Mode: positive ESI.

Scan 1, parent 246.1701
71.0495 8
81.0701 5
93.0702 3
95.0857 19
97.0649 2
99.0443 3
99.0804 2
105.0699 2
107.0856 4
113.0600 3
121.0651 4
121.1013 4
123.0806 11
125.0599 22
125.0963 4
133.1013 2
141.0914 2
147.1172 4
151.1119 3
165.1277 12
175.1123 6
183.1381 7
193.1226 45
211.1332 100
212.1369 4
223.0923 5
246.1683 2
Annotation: Composition C12H24NO4+; not identified further. Estimated probability 1.00. RT = 145 s.
Peak assignments: m/z 71.0495 C4H7O+ (loss of C8H17NO3); m/z 81.0701 C6H9+ (loss of C6H15NO4); m/z 95.0857 C7H11+ (loss of C5H13NO4); m/z 121.0651 C8H9O+ (loss of C4H15NO3); m/z 125.0599 C7H9O2+ (loss of C5H15NO2); m/z 165.1277 C11H17O+ (loss of CH7NO3); m/z 175.1123 C12H15O+ (loss of H9NO3); m/z 183.1381 C11H19O2+ (loss of CH5NO2); m/z 193.1226 C12H17O2+ (loss of 2 H2O + NH3); m/z 211.1332 C12H19O3+ (loss of H2O + NH3); m/z 246.1683 precursor

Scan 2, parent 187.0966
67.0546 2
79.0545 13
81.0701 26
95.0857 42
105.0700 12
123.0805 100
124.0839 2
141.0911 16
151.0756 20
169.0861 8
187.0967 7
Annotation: Composition C9H15O4+; not identified further. Estimated probability 1.00. RT = 127 s.
Peak assignments: m/z 79.0545 C6H7+ (loss of C3H8O4); m/z 81.0701 C6H9+ (loss of C3H6O4); m/z 95.0857 C7H11+ (loss of C2H4O4); m/z 105.0700 C8H9+ (loss of CH6O4); m/z 141.0911 C8H13O2+ (loss of CH2O2); m/z 151.0756 C9H11O2+ (loss of 2 H2O); m/z 169.0861 C9H13O3+ (loss of H2O); m/z 187.0967 precursor

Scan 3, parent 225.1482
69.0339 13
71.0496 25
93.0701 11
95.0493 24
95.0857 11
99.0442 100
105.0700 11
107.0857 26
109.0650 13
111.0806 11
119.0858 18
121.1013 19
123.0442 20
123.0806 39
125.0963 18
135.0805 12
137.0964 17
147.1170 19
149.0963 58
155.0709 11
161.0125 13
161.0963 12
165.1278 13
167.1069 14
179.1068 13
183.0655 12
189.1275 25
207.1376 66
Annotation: Composition C13H21O3+; not identified further. Estimated probability 1.00. RT = 140 s.
Peak assignments: m/z 69.0339 C4H5O+ (loss of C9H16O2); m/z 71.0496 C4H7O+ (loss of C9H14O2); m/z 93.0701 C7H9+ (loss of C6H12O3); m/z 95.0493 C6H7O+ (loss of C7H14O2); m/z 95.0857 C7H11+ (loss of C6H10O3); m/z 99.0442 C5H7O2+ (loss of C8H14O); m/z 105.0700 C8H9+ (loss of C5H12O3); m/z 107.0857 C8H11+ (loss of C5H10O3); m/z 109.0650 C7H9O+ (loss of C6H12O2); m/z 111.0806 C7H11O+ (loss of C6H10O2); m/z 119.0858 C9H11+ (loss of C4H10O3); m/z 123.0442 C7H7O2+ (loss of C6H14O); m/z 135.0805 C9H11O+ (loss of C4H10O2); m/z 137.0964 C9H13O+ (loss of C4H8O2); m/z 147.1170 C11H15+ (loss of C2H6O3); m/z 149.0963 C10H13O+ (loss of C3H8O2); m/z 155.0709 C8H11O3+ (loss of C5H10); m/z 161.0963 C11H13O+ (loss of C2H8O2); m/z 165.1278 C11H17O+ (loss of C2H4O2); m/z 167.1069 C10H15O2+ (loss of C3H6O); m/z 179.1068 C11H15O2+ (loss of C2H6O); m/z 189.1275 C13H17O+ (loss of 2 H2O); m/z 207.1376 C13H19O2+ (loss of H2O)

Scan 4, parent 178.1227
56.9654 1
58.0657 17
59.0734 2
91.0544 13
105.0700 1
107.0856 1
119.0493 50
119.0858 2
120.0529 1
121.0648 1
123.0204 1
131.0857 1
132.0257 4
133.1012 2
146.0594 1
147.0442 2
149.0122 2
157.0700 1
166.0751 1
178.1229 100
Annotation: Composition C11H16NO+; not identified further. Estimated probability 1.00. RT = 131 s.
Candidates for C11H16NO [M]+, with the chance of each: (2-formylphenyl)methyl-trimethylazanium, C[N+](C)(C)Cc1ccccc1C=O: 0.16; trimethyl(phenacyl)azanium, C[N+](C)(C)CC(=O)c1ccccc1: 0.09; (3-formylphenyl)methyl-trimethylazanium, C[N+](C)(C)Cc1cccc(C=O)c1: 0.06; other: 0.69
Peak assignments: m/z 58.0657 C3H8N+ (loss of C8H8O); m/z 91.0544 C7H7+ (loss of C4H9NO); m/z 119.0493 C8H7O+ (loss of C3H9N); m/z 178.1229 precursor

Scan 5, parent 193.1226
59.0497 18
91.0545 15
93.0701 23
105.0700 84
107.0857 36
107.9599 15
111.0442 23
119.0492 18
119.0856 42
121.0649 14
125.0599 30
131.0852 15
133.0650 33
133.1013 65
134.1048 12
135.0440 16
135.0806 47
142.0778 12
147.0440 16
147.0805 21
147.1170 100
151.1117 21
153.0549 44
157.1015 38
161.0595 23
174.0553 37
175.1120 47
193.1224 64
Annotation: Composition C12H17O2+; not identified further. Estimated probability 0.99. RT = 133 s.
Peak assignments: m/z 59.0497 C3H7O+ (loss of C9H10O); m/z 91.0545 C7H7+ (loss of C5H10O2); m/z 93.0701 C7H9+ (loss of C5H8O2); m/z 105.0700 C8H9+ (loss of C4H8O2); m/z 107.0857 C8H11+ (loss of C4H6O2); m/z 111.0442 C6H7O2+ (loss of C6H10); m/z 119.0492 C8H7O+ (loss of C4H10O); m/z 119.0856 C9H11+ (loss of C3H6O2); m/z 121.0649 C8H9O+ (loss of C4H8O); m/z 125.0599 C7H9O2+ (loss of C5H8); m/z 131.0852 C10H11+ (loss of C2H6O2); m/z 133.0650 C9H9O+ (loss of C3H8O); m/z 135.0440 C8H7O2+ (loss of C4H10); m/z 135.0806 C9H11O+ (loss of C3H6O); m/z 142.0778 C11H10+•; m/z 147.0805 C10H11O+ (loss of C2H6O); m/z 147.1170 C11H15+ (loss of CH2O2); m/z 151.1117 C10H15O+ (loss of C2H2O); m/z 157.1015 C12H13+ (loss of 2 H2O); m/z 175.1120 C12H15O+ (loss of H2O); m/z 193.1224 precursor

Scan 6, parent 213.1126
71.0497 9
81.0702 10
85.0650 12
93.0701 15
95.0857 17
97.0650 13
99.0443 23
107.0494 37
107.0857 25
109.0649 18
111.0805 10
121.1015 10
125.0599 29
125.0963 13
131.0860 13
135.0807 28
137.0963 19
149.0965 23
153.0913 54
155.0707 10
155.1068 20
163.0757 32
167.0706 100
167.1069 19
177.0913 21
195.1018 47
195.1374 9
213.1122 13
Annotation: Composition C11H17O4+; not identified further. Class: Phenols. Estimated probability 1.00. RT = 125 s.
Peak assignments: m/z 71.0497 C4H7O+ (loss of C7H10O3); m/z 81.0702 C6H9+ (loss of C5H8O4); m/z 85.0650 C5H9O+ (loss of C6H8O3); m/z 93.0701 C7H9+ (loss of C4H8O4); m/z 95.0857 C7H11+ (loss of C4H6O4); m/z 97.0650 C6H9O+ (loss of C5H8O3); m/z 99.0443 C5H7O2+ (loss of C6H10O2); m/z 107.0494 C7H7O+ (loss of C4H10O3); m/z 107.0857 C8H11+ (loss of C3H6O4); m/z 109.0649 C7H9O+ (loss of C4H8O3); m/z 111.0805 C7H11O+ (loss of C4H6O3); m/z 125.0599 C7H9O2+ (loss of C4H8O2); m/z 131.0860 C10H11+ (loss of CH6O4); m/z 135.0807 C9H11O+ (loss of C2H6O3); m/z 137.0963 C9H13O+ (loss of C2H4O3); m/z 149.0965 C10H13O+ (loss of CH2O2 + H2O); m/z 153.0913 C9H13O2+ (loss of C2H4O2); m/z 155.0707 C8H11O3+ (loss of C3H6O); m/z 155.1068 C9H15O2+ (loss of C2H2O2); m/z 163.0757 C10H11O2+ (loss of CH6O2); m/z 167.0706 C9H11O3+ (loss of C2H6O); m/z 167.1069 C10H15O2+ (loss of CH2O2); m/z 177.0913 C11H13O2+ (loss of 2 H2O); m/z 195.1018 C11H15O3+ (loss of H2O); m/z 213.1122 precursor

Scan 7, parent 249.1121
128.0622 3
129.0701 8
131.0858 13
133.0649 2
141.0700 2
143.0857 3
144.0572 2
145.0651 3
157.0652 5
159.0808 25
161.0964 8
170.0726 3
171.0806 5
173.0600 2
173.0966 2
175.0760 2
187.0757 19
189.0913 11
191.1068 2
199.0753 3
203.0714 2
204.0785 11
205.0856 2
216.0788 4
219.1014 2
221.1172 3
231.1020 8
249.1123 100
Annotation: Composition C14H17O4+; not identified further. Estimated probability 1.00. RT = 150 s.
Peak assignments: m/z 128.0622 C10H8+•; m/z 129.0701 C10H9+ (loss of C4H8O4); m/z 131.0858 C10H11+ (loss of C4H6O4); m/z 133.0649 C9H9O+ (loss of C5H8O3); m/z 141.0700 C11H9+ (loss of C3H8O4); m/z 143.0857 C11H11+ (loss of C3H6O4); m/z 145.0651 C10H9O+ (loss of C4H8O3); m/z 157.0652 C11H9O+ (loss of C3H8O3); m/z 159.0808 C11H11O+ (loss of C3H6O3); m/z 161.0964 C11H13O+ (loss of C3H4O3); m/z 170.0726 C12H10O+•; m/z 171.0806 C12H11O+ (loss of C2H6O3); m/z 173.0600 C11H9O2+ (loss of C3H8O2); m/z 173.0966 C12H13O+ (loss of C2H4O3); m/z 175.0760 C11H11O2+ (loss of C3H6O2); m/z 187.0757 C12H11O2+ (loss of C2H6O2); m/z 189.0913 C12H13O2+ (loss of C2H4O2); m/z 191.1068 C12H15O2+ (loss of C2H2O2); m/z 199.0753 C13H11O2+ (loss of CH6O2); m/z 203.0714 C12H11O3+ (loss of C2H6O); m/z 204.0785 C12H12O3+•; m/z 205.0856 C12H13O3+ (loss of C2H4O); m/z 216.0788 C13H12O3+•; m/z 219.1014 C13H15O3+ (loss of CH2O); m/z 221.1172 C13H17O3+ (loss of CO); m/z 231.1020 C14H15O3+ (loss of H2O); m/z 249.1123 precursor

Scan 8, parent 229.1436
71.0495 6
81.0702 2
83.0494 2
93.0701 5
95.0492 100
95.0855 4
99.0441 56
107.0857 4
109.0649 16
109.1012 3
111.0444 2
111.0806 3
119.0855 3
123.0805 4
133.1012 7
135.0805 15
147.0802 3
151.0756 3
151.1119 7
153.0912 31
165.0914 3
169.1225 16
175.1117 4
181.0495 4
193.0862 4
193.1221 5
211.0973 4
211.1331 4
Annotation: Ion C12H21O4+, likely [M+H]+ of C12H20O4; structure open. Estimated probability 0.96. RT = 110 s.
Peak assignments: m/z 71.0495 C4H7O+ (loss of C8H14O3); m/z 93.0701 C7H9+ (loss of C5H12O4); m/z 95.0492 C6H7O+ (loss of C6H14O3); m/z 99.0441 C5H7O2+ (loss of C7H14O2); m/z 107.0857 C8H11+ (loss of C4H10O4); m/z 109.0649 C7H9O+ (loss of C5H12O3); m/z 135.0805 C9H11O+ (loss of C3H10O3); m/z 151.1119 C10H15O+ (loss of C2H6O3); m/z 153.0912 C9H13O2+ (loss of C3H8O2); m/z 169.1225 C10H17O2+ (loss of C2H4O2); m/z 175.1117 C12H15O+ (loss of 3 H2O); m/z 193.1221 C12H17O2+ (loss of 2 H2O); m/z 211.1331 C12H19O3+ (loss of H2O)

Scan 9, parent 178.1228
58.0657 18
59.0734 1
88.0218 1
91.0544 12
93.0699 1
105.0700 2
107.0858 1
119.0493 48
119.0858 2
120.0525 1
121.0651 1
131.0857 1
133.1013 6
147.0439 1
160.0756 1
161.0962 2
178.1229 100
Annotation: Composition C11H16NO+; not identified further. Estimated probability 1.00. RT = 142 s.
Candidates for C11H16NO [M]+, with the chance of each: (2-formylphenyl)methyl-trimethylazanium, C[N+](C)(C)Cc1ccccc1C=O: 0.16; trimethyl(phenacyl)azanium, C[N+](C)(C)CC(=O)c1ccccc1: 0.09; (3-formylphenyl)methyl-trimethylazanium, C[N+](C)(C)Cc1cccc(C=O)c1: 0.06; other: 0.69
Peak assignments: m/z 58.0657 C3H8N+ (loss of C8H8O); m/z 91.0544 C7H7+ (loss of C4H9NO); m/z 119.0493 C8H7O+ (loss of C3H9N); m/z 119.0858 C9H11+ (loss of C2H5NO); m/z 161.0962 C11H13O+ (loss of NH3); m/z 178.1229 precursor

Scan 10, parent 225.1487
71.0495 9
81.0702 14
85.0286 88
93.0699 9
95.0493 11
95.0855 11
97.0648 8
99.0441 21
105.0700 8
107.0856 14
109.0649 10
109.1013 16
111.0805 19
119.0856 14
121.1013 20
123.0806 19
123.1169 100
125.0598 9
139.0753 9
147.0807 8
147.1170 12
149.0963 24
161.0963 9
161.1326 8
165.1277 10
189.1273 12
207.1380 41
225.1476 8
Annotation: Composition C13H21O3+; not identified further. Estimated probability 1.00. RT = 118 s.
Peak assignments: m/z 71.0495 C4H7O+ (loss of C9H14O2); m/z 81.0702 C6H9+ (loss of C7H12O3); m/z 85.0286 C4H5O2+ (loss of C9H16O); m/z 93.0699 C7H9+ (loss of C6H12O3); m/z 95.0493 C6H7O+ (loss of C7H14O2); m/z 95.0855 C7H11+ (loss of C6H10O3); m/z 97.0648 C6H9O+ (loss of C7H12O2); m/z 99.0441 C5H7O2+ (loss of C8H14O); m/z 105.0700 C8H9+ (loss of C5H12O3); m/z 107.0856 C8H11+ (loss of C5H10O3); m/z 109.0649 C7H9O+ (loss of C6H12O2); m/z 109.1013 C8H13+ (loss of C5H8O3); m/z 111.0805 C7H11O+ (loss of C6H10O2); m/z 119.0856 C9H11+ (loss of C4H10O3); m/z 123.1169 C9H15+ (loss of C4H6O3); m/z 125.0598 C7H9O2+ (loss of C6H12O); m/z 139.0753 C8H11O2+ (loss of C5H10O); m/z 147.0807 C10H11O+ (loss of C3H10O2); m/z 147.1170 C11H15+ (loss of C2H6O3); m/z 149.0963 C10H13O+ (loss of C3H8O2); m/z 161.0963 C11H13O+ (loss of C2H8O2); m/z 161.1326 C12H17+ (loss of CH2O2 + H2O); m/z 165.1277 C11H17O+ (loss of C2H4O2); m/z 189.1273 C13H17O+ (loss of 2 H2O); m/z 207.1380 C13H19O2+ (loss of H2O); m/z 225.1476 precursor

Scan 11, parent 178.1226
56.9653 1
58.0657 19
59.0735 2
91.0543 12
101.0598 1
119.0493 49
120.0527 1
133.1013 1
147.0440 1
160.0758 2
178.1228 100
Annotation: Composition C11H16NO+; not identified further. Estimated probability 1.00. RT = 119 s.
Candidates for C11H16NO [M]+, with the chance of each: (2-formylphenyl)methyl-trimethylazanium, C[N+](C)(C)Cc1ccccc1C=O: 0.16; trimethyl(phenacyl)azanium, C[N+](C)(C)CC(=O)c1ccccc1: 0.09; (3-formylphenyl)methyl-trimethylazanium, C[N+](C)(C)Cc1cccc(C=O)c1: 0.06; other: 0.69
Peak assignments: m/z 58.0657 C3H8N+ (loss of C8H8O); m/z 91.0543 C7H7+ (loss of C4H9NO); m/z 119.0493 C8H7O+ (loss of C3H9N); m/z 178.1228 precursor

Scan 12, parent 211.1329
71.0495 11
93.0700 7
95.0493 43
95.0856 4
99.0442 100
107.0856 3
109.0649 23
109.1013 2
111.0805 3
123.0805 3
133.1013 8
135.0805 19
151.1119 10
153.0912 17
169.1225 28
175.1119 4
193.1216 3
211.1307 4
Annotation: Composition C12H19O3+; not identified further. Estimated probability 1.00. RT = 116 s.
Peak assignments: m/z 71.0495 C4H7O+ (loss of C8H12O2); m/z 93.0700 C7H9+ (loss of C5H10O3); m/z 95.0493 C6H7O+ (loss of C6H12O2); m/z 95.0856 C7H11+ (loss of C5H8O3); m/z 99.0442 C5H7O2+ (loss of C7H12O); m/z 109.0649 C7H9O+ (loss of C5H10O2); m/z 135.0805 C9H11O+ (loss of C3H8O2); m/z 151.1119 C10H15O+ (loss of C2H4O2); m/z 153.0912 C9H13O2+ (loss of C3H6O); m/z 169.1225 C10H17O2+ (loss of C2H2O); m/z 175.1119 C12H15O+ (loss of 2 H2O); m/z 211.1307 precursor

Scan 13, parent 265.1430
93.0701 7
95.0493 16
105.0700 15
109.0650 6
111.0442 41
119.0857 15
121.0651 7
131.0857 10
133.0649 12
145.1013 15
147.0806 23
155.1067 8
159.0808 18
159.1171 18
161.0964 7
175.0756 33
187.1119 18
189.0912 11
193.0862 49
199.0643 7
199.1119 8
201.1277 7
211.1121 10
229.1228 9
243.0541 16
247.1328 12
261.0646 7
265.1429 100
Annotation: Composition C15H21O4+; not identified further. Estimated probability 1.00. RT = 127 s.
Peak assignments: m/z 93.0701 C7H9+ (loss of C8H12O4); m/z 95.0493 C6H7O+ (loss of C9H14O3); m/z 105.0700 C8H9+ (loss of C7H12O4); m/z 109.0650 C7H9O+ (loss of C8H12O3); m/z 111.0442 C6H7O2+ (loss of C9H14O2); m/z 119.0857 C9H11+ (loss of C6H10O4); m/z 121.0651 C8H9O+ (loss of C7H12O3); m/z 131.0857 C10H11+ (loss of C5H10O4); m/z 133.0649 C9H9O+ (loss of C6H12O3); m/z 145.1013 C11H13+ (loss of C4H8O4); m/z 147.0806 C10H11O+ (loss of C5H10O3); m/z 155.1067 C9H15O2+ (loss of C6H6O2); m/z 159.0808 C11H11O+ (loss of C4H10O3); m/z 159.1171 C12H15+ (loss of C3H6O4); m/z 161.0964 C11H13O+ (loss of C4H8O3); m/z 175.0756 C11H11O2+ (loss of C4H10O2); m/z 187.1119 C13H15O+ (loss of C2H6O3); m/z 189.0912 C12H13O2+ (loss of C3H8O2); m/z 193.0862 C11H13O3+ (loss of C4H8O); m/z 199.1119 C14H15O+ (loss of CH6O3); m/z 201.1277 C14H17O+ (loss of CH2O2 + H2O); m/z 211.1121 C15H15O+ (loss of 3 H2O); m/z 229.1228 C15H17O2+ (loss of 2 H2O); m/z 247.1328 C15H19O3+ (loss of H2O); m/z 265.1429 precursor

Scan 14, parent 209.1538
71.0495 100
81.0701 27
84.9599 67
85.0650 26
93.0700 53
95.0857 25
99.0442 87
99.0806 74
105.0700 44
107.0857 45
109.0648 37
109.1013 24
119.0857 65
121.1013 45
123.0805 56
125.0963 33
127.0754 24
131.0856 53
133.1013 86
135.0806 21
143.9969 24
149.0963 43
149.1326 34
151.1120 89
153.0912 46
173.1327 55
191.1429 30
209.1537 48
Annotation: Composition C13H21O2+; not identified further. Estimated probability 1.00. RT = 130 s.
Peak assignments: m/z 71.0495 C4H7O+ (loss of C9H14O); m/z 81.0701 C6H9+ (loss of C7H12O2); m/z 85.0650 C5H9O+ (loss of C8H12O); m/z 93.0700 C7H9+ (loss of C6H12O2); m/z 95.0857 C7H11+ (loss of C6H10O2); m/z 99.0442 C5H7O2+ (loss of C8H14); m/z 99.0806 C6H11O+ (loss of C7H10O); m/z 105.0700 C8H9+ (loss of C5H12O2); m/z 107.0857 C8H11+ (loss of C5H10O2); m/z 109.0648 C7H9O+ (loss of C6H12O); m/z 109.1013 C8H13+ (loss of C5H8O2); m/z 119.0857 C9H11+ (loss of C4H10O2); m/z 127.0754 C7H11O2+ (loss of C6H10); m/z 131.0856 C10H11+ (loss of C3H10O2); m/z 135.0806 C9H11O+ (loss of C4H10O); m/z 149.0963 C10H13O+ (loss of C3H8O); m/z 149.1326 C11H17+ (loss of C2H4O2); m/z 151.1120 C10H15O+ (loss of C3H6O); m/z 153.0912 C9H13O2+ (loss of C4H8); m/z 173.1327 C13H17+ (loss of 2 H2O); m/z 191.1429 C13H19O+ (loss of H2O); m/z 209.1537 precursor

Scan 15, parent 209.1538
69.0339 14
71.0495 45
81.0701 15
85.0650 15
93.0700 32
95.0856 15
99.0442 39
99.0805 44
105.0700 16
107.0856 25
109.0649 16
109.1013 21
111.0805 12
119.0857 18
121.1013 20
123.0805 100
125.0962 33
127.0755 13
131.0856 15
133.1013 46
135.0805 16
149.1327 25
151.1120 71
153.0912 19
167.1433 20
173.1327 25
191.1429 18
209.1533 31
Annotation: Composition C13H21O2+; not identified further. Estimated probability 1.00. RT = 141 s.
Peak assignments: m/z 69.0339 C4H5O+ (loss of C9H16O); m/z 71.0495 C4H7O+ (loss of C9H14O); m/z 81.0701 C6H9+ (loss of C7H12O2); m/z 85.0650 C5H9O+ (loss of C8H12O); m/z 93.0700 C7H9+ (loss of C6H12O2); m/z 95.0856 C7H11+ (loss of C6H10O2); m/z 99.0442 C5H7O2+ (loss of C8H14); m/z 99.0805 C6H11O+ (loss of C7H10O); m/z 105.0700 C8H9+ (loss of C5H12O2); m/z 107.0856 C8H11+ (loss of C5H10O2); m/z 109.0649 C7H9O+ (loss of C6H12O); m/z 109.1013 C8H13+ (loss of C5H8O2); m/z 111.0805 C7H11O+ (loss of C6H10O); m/z 119.0857 C9H11+ (loss of C4H10O2); m/z 127.0755 C7H11O2+ (loss of C6H10); m/z 131.0856 C10H11+ (loss of C3H10O2); m/z 135.0805 C9H11O+ (loss of C4H10O); m/z 149.1327 C11H17+ (loss of C2H4O2); m/z 151.1120 C10H15O+ (loss of C3H6O); m/z 153.0912 C9H13O2+ (loss of C4H8); m/z 167.1433 C11H19O+ (loss of C2H2O); m/z 173.1327 C13H17+ (loss of 2 H2O); m/z 191.1429 C13H19O+ (loss of H2O); m/z 209.1533 precursor

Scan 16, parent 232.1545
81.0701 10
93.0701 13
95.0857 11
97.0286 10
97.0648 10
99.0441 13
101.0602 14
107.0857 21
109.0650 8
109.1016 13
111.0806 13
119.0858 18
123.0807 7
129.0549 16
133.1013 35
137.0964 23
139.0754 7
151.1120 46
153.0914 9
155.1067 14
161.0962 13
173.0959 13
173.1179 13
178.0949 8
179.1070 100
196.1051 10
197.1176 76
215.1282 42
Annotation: Composition C11H22NO4+; not identified further. Estimated probability 1.00. RT = 126 s.
Peak assignments: m/z 81.0701 C6H9+ (loss of C5H13NO4); m/z 93.0701 C7H9+ (loss of C4H13NO4); m/z 95.0857 C7H11+ (loss of C4H11NO4); m/z 97.0286 C5H5O2+ (loss of C6H17NO2); m/z 97.0648 C6H9O+ (loss of C5H13NO3); m/z 99.0441 C5H7O2+ (loss of C6H15NO2); m/z 101.0602 C5H9O2+ (loss of C6H13NO2); m/z 107.0857 C8H11+ (loss of C3H11NO4); m/z 109.0650 C7H9O+ (loss of C4H13NO3); m/z 109.1016 C8H13+ (loss of C3H9NO4); m/z 111.0806 C7H11O+ (loss of C4H11NO3); m/z 119.0858 C9H11+ (loss of C2H11NO4); m/z 129.0549 C6H9O3+ (loss of C5H13NO); m/z 137.0964 C9H13O+ (loss of C2H9NO3); m/z 139.0754 C8H11O2+ (loss of C3H11NO2); m/z 151.1120 C10H15O+ (loss of CH7NO3); m/z 153.0914 C9H13O2+ (loss of C2H9NO2); m/z 155.1067 C9H15O2+ (loss of C2H7NO2); m/z 161.0962 C11H13O+ (loss of H9NO3); m/z 173.1179 C9H17O3+ (loss of C2H5NO); m/z 179.1070 C11H15O2+ (loss of 2 H2O + NH3); m/z 197.1176 C11H17O3+ (loss of H2O + NH3); m/z 215.1282 C11H19O4+ (loss of NH3)

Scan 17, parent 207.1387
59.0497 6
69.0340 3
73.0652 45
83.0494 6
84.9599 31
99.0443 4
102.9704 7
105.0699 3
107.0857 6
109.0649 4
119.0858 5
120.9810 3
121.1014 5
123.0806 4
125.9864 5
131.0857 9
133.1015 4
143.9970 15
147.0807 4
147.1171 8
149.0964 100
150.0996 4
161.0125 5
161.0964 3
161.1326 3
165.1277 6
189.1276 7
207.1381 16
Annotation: Composition C13H19O2+; not identified further. Estimated probability 1.00. RT = 145 s.
Peak assignments: m/z 59.0497 C3H7O+ (loss of C10H12O); m/z 73.0652 C4H9O+ (loss of C9H10O); m/z 83.0494 C5H7O+ (loss of C8H12O); m/z 99.0443 C5H7O2+ (loss of C8H12); m/z 107.0857 C8H11+ (loss of C5H8O2); m/z 109.0649 C7H9O+ (loss of C6H10O); m/z 119.0858 C9H11+ (loss of C4H8O2); m/z 131.0857 C10H11+ (loss of C3H8O2); m/z 147.1171 C11H15+ (loss of C2H4O2); m/z 149.0964 C10H13O+ (loss of C3H6O); m/z 165.1277 C11H17O+ (loss of C2H2O); m/z 189.1276 C13H17O+ (loss of H2O); m/z 207.1381 precursor

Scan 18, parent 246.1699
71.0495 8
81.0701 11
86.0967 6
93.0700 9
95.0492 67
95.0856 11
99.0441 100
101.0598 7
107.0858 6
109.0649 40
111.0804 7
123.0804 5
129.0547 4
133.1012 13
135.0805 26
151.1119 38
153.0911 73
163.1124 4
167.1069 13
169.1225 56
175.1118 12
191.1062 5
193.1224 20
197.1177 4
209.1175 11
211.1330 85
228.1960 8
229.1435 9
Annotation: Composition C12H24NO4+; not identified further. Estimated probability 1.00. RT = 118 s.
Peak assignments: m/z 71.0495 C4H7O+ (loss of C8H17NO3); m/z 81.0701 C6H9+ (loss of C6H15NO4); m/z 93.0700 C7H9+ (loss of C5H15NO4); m/z 95.0492 C6H7O+ (loss of C6H17NO3); m/z 95.0856 C7H11+ (loss of C5H13NO4); m/z 99.0441 C5H7O2+ (loss of C7H17NO2); m/z 101.0598 C5H9O2+ (loss of C7H15NO2); m/z 107.0858 C8H11+ (loss of C4H13NO4); m/z 109.0649 C7H9O+ (loss of C5H15NO3); m/z 111.0804 C7H11O+ (loss of C5H13NO3); m/z 135.0805 C9H11O+ (loss of C3H13NO3); m/z 151.1119 C10H15O+ (loss of C2H9NO3); m/z 153.0911 C9H13O2+ (loss of C3H11NO2); m/z 167.1069 C10H15O2+ (loss of C2H9NO2); m/z 169.1225 C10H17O2+ (loss of C2H7NO2); m/z 175.1118 C12H15O+ (loss of H9NO3); m/z 193.1224 C12H17O2+ (loss of 2 H2O + NH3); m/z 197.1177 C11H17O3+ (loss of CH7NO); m/z 211.1330 C12H19O3+ (loss of H2O + NH3); m/z 229.1435 C12H21O4+ (loss of NH3)

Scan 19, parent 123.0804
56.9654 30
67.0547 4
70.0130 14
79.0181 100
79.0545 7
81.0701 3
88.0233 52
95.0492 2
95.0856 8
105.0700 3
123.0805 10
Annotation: Ion C8H11O+, likely [M+H]+ of C8H10O; structure open. Estimated probability 0.98. RT = 129 s.
Peak assignments: m/z 67.0547 C5H7+ (loss of C3H4O); m/z 79.0181 C5H3O+ (loss of C3H8); m/z 79.0545 C6H7+ (loss of C2H4O); m/z 95.0856 C7H11+ (loss of CO)

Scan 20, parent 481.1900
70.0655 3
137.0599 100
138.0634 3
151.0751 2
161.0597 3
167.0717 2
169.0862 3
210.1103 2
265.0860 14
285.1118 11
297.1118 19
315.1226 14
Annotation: Not annotated. RT = 134 s

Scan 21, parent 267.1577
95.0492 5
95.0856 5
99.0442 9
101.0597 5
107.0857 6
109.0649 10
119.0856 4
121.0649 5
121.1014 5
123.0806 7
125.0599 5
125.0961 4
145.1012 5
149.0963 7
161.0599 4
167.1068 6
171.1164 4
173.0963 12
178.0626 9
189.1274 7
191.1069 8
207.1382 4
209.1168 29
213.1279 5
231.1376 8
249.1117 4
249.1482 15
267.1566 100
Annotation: No confident match or formula. RT = 123 s

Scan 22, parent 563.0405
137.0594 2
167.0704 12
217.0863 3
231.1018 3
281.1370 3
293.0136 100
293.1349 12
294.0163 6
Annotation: Unassigned. RT = 134 s

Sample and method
Sample origin: Homo sapiens
Acquired on: Q Exactive
Preparation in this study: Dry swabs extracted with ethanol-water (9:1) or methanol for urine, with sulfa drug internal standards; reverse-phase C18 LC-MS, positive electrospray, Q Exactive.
Method: C18 positive ESI, Q Exactive
Clinical group: healthy
Material: oral cavity
Extract: ethanol-water (9:1)
Study: Amerindians UrbanizationGradient
Keywords: feces, urine, skin, urban
Accession: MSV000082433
